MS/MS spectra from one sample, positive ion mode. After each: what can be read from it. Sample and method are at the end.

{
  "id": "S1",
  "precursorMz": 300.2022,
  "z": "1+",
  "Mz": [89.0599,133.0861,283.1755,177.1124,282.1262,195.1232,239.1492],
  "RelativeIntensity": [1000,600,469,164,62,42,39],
  "assignment": ["C4H9O2+","","C12H27O7+ loss of NH3","","","C8H19O5+",""]
}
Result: [M+NH4]+ of C12H26O7: Hexaethylene glycol, OCCOCCOCCOCCOCCOCCO, or an isomer much like it. Retention time: 43 s.
Possible structures for C12H26O7 [M+NH4]+ (probability): Hexaethylene glycol, OCCOCCOCCOCCOCCOCCO: 0.47 | none of these: 0.53

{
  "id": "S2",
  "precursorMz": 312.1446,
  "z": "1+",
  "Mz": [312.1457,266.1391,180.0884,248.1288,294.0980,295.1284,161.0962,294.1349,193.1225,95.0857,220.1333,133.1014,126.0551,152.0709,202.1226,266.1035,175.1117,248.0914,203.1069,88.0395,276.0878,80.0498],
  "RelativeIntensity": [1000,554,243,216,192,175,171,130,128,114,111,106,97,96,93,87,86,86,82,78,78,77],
  "assignment": ["C15H22NO6+ (precursor)","C14H20NO4+ loss of CH2O2","","C14H18NO3+ loss of CH2O2 + H2O","","","C11H13O+","","C12H17O2+","C7H11+","C13H18NO2+ loss of C2H4O4","","C6H8NO2+","C8H10NO2+","C13H16NO+","C13H16NO5+ loss of C2H6O","C12H15O+","C13H14NO4+ loss of C2H8O2","C13H15O2+","C3H6NO2+","","C5H6N+"]
}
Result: C15H22NO6+; most likely C15H21NO6 as [M+H]+. No structure assigned. Retention time: 44 s.

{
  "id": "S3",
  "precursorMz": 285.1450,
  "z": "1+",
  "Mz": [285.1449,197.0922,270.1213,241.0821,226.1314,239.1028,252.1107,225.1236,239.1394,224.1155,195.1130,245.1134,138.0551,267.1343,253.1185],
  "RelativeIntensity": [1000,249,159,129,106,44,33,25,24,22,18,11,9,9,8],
  "assignment": ["C13H21N2O5+ (precursor)","C9H13N2O3+ loss of C4H8O2","C12H18N2O5+•","C10H13N2O5+ loss of C3H8","C11H18N2O3+•","C11H15N2O4+ loss of C2H6O","C12H16N2O4+•","C11H17N2O3+ (*N=C1CC(O)(CO)CC(NC=CC)=C1OC)","C12H19N2O3+ loss of CH2O2","","C10H15N2O2+ loss of C3H6O3","C10H17N2O5+ loss of C3H4","","",""]
}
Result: Palythene, CC=CNC1=C(OC)C(=NCC(=O)O)CC(O)(CO)C1; C13H20N2O5, [M+H]+. No standard was run. Retention time: 47 s.
Possible structures for C13H20N2O5 [M+H]+ (probability): Palythene, CC=CNC1=C(OC)C(=NCC(=O)O)CC(O)(CO)C1: 0.98 | none of these: 0.02

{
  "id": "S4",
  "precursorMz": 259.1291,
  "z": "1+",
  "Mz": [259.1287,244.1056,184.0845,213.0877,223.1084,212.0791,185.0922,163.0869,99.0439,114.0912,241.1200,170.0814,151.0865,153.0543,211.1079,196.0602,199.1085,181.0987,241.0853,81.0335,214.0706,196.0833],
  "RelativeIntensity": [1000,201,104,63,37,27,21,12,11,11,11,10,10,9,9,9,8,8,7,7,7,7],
  "assignment": ["C11H19N2O5+ (precursor)","C10H16N2O5+•","C8H12N2O3+•","C9H13N2O4+ loss of C2H6O","C11H15N2O3+ loss of 2 H2O","C9H12N2O4+•","C8H13N2O3+ loss of C3H6O2","C9H11N2O+ loss of C2H8O4","C5H7O2+","C6H12NO+","","C8H12NO3+ loss of C3H7NO2","C8H11N2O+","C8H9O3+","C10H15N2O3+ loss of CH4O2","C9H10NO4+ loss of C2H9NO","C9H15N2O3+ loss of C2H4O2","","","","",""]
}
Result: C11H19N2O5+; most likely C11H18N2O5 as [M+H]+. No structure assigned. Retention time: 49 s.
Possible structures for C11H18N2O5 [M+H]+ (probability): aplysiapalythine C, CN=C1CC(O)(CO)CC(NCC(=O)O)=C1OC: 0.29 | COC1=C(NC=C(O)CO)CC(O)(CO)CC1=N (in silico): 0.06 | none of these: 0.65

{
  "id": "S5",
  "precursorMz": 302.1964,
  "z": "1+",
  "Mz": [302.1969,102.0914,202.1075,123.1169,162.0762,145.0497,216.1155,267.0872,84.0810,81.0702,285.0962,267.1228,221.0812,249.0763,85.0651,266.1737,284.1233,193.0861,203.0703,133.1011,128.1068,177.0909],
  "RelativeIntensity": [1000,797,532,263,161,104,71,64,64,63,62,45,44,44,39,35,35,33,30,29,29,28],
  "assignment": ["C15H28NO5+ (precursor)","C5H12NO+","C9H16NO4+","C9H15+","C6H12NO4+","C6H9O4+","","","C5H10N+","C6H9+","","","","","C5H9O+","","","","","","",""]
}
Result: C15H28NO5+; most likely C15H27NO5 as [M+H]+. No structure assigned. Retention time: 49 s.
Possible structures for C15H27NO5 [M+H]+ (probability): CC1(C)CC(O)CC(C)(C)N1CCOC(=O)CCC(=O)O: 0.30 | CC1(C)CC(OC(=O)CCC(=O)O)CC(C)(C)N1CCO: 0.30 | none of these: 0.40

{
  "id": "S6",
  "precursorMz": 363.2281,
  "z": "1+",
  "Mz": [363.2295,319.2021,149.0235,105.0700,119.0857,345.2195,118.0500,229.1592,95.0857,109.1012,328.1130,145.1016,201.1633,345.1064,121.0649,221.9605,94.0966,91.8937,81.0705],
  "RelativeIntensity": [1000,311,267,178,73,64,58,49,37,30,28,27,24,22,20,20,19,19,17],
  "assignment": ["C20H31N2O4+ (precursor)","C18H27N2O3+ loss of C2H4O","C8H5O3+","C8H9+","C9H11+","","C4H8NO3+","C16H21O+","C7H11+","C8H13+","","C11H13+","C15H21+","","C8H9O+","","","","C6H9+"]
}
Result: Composition C20H31N2O4+; not identified further. Retention time: 50 s.

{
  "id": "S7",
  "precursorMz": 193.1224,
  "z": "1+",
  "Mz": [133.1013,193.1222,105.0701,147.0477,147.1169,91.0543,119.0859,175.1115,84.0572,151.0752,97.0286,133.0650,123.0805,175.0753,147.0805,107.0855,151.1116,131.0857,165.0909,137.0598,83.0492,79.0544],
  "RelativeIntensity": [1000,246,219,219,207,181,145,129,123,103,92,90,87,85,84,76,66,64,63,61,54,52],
  "assignment": ["","C12H17O2+ (precursor)","C8H9+ loss of C4H8O2","","C11H15+ loss of CH2O2","C7H7+","C9H11+ loss of C3H6O2","C12H15O+ loss of H2O","","C9H11O2+ loss of C3H6","C5H5O2+ loss of C7H12","C9H9O+ loss of C3H8O","C8H11O+ loss of C4H6O","","C10H11O+ loss of C2H6O","C8H11+ loss of C4H6O2","C10H15O+ loss of C2H2O","C10H11+ loss of C2H6O2","C10H13O2+ loss of C2H4","C8H9O2+ loss of C4H8","C5H7O+","C6H7+"]
}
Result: Composition C12H17O2+; not identified further. Retention time: 52 s.

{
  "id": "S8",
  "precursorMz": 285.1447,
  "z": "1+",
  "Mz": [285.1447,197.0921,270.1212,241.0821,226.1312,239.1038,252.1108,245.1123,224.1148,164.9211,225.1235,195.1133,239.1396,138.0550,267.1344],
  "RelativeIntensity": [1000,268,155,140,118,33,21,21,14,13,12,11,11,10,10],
  "assignment": ["C13H21N2O5+ (precursor)","C9H13N2O3+ loss of C4H8O2","C12H18N2O5+•","C10H13N2O5+ loss of C3H8","C11H18N2O3+•","C11H15N2O4+ loss of C2H6O","","","","","C11H17N2O3+ (*N=C1CC(O)(CO)CC(NC=CC)=C1OC)","C10H15N2O2+ loss of C3H6O3","C12H19N2O3+ loss of CH2O2","",""]
}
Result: Palythene, CC=CNC1=C(OC)C(=NCC(=O)O)CC(O)(CO)C1; C13H20N2O5, [M+H]+. No standard was run. Class: Carboxylic acids and derivatives. Retention time: 52 s.
Possible structures for C13H20N2O5 [M+H]+ (probability): Palythene, CC=CNC1=C(OC)C(=NCC(=O)O)CC(O)(CO)C1: 0.98 | none of these: 0.02

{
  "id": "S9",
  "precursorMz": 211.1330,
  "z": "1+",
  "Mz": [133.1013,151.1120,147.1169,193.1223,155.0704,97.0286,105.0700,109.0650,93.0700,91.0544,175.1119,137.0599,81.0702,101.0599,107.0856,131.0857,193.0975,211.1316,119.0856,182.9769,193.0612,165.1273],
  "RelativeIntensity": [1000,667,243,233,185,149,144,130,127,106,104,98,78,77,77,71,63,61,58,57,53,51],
  "assignment": ["","C10H15O+ (*C1CCC(=O)C1CC=CCC)","C11H15+ loss of CH2O2 + H2O","C12H17O2+ loss of H2O","C8H11O3+ (*CC1C(=O)CCC1CC(=O)O)","","C8H9+","C7H9O+","C7H9+","C7H7+","C12H15O+ loss of 2 H2O","C8H9O2+ loss of C4H10O","C6H9+","","C8H11+","C10H11+ loss of C2H8O3","","C12H19O3+ (precursor)","C9H11+ loss of C3H8O3","","","C11H17O+ loss of CH2O2"]
}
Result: [M+H]+ of Jasmonic acid (C12H18O3); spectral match. CCC=CCC1C(=O)CCC1CC(=O)O. Retention time: 56 s.

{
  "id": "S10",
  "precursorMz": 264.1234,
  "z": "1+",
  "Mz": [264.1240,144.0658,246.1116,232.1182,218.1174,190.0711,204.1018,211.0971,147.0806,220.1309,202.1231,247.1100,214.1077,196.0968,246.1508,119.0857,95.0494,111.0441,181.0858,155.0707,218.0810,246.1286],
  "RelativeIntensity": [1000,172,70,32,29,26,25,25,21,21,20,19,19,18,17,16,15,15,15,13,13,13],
  "assignment": ["C14H18NO4+ (precursor)","C6H10NO3+","","","C13H16NO2+ loss of CH2O2","","C12H14NO2+ loss of C2H4O2","C11H15O4+ loss of C3H3N","C10H11O+","","C13H16NO+ loss of CH2O3","","C10H16NO4+ loss of C4H2","C10H14NO3+ loss of C4H4O","","C9H11+","C6H7O+","C6H7O2+","C10H13O3+ loss of C4H5NO","C8H11O3+","C12H12NO3+ loss of C2H6O",""]
}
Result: Composition C14H18NO4+; not identified further. Retention time: 58 s.

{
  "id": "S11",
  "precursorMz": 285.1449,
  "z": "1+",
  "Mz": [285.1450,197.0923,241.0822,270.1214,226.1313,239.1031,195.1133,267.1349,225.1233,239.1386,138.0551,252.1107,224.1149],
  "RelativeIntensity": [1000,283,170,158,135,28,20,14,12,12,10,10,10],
  "assignment": ["C13H21N2O5+ (precursor)","C9H13N2O3+ loss of C4H8O2","C10H13N2O5+ loss of C3H8","C12H18N2O5+•","C11H18N2O3+•","C11H15N2O4+ loss of C2H6O","C10H15N2O2+ loss of C3H6O3","C13H19N2O4+ loss of H2O","","","C7H8NO2+","",""]
}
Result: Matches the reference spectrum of Palythene. Formula C13H20N2O5, ion [M+H]+, structure CC=CNC1=C(OC)C(=NCC(=O)O)CC(O)(CO)C1. Ambiguous: CCC=NC1=C(OC)C(=NCC(=O)O)CC(O)(CO)C1 fits too. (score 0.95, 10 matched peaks). Retention time: 59 s.

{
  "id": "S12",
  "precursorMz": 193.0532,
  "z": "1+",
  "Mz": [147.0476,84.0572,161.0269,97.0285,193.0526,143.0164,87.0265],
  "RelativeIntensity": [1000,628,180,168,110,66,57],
  "assignment": ["C6H11O2S+ loss of CH2O2","","C6H9O3S+ loss of CH4O","C5H5O2+ loss of C2H8O2S","C7H13O4S+ (precursor)","C6H7O2S+ loss of CH6O2","C4H7S+"]
}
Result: C7H13O4S+; most likely C7H12O4S as [M+H]+. No structure assigned. Retention time: 59 s.

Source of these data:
Source given for the study: Ocean Environmental Samples
Mass spectrometer: Q Exactive
This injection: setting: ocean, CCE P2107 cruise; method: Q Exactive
Study: 220420 CCEP2107JA EnvMetabOrbi
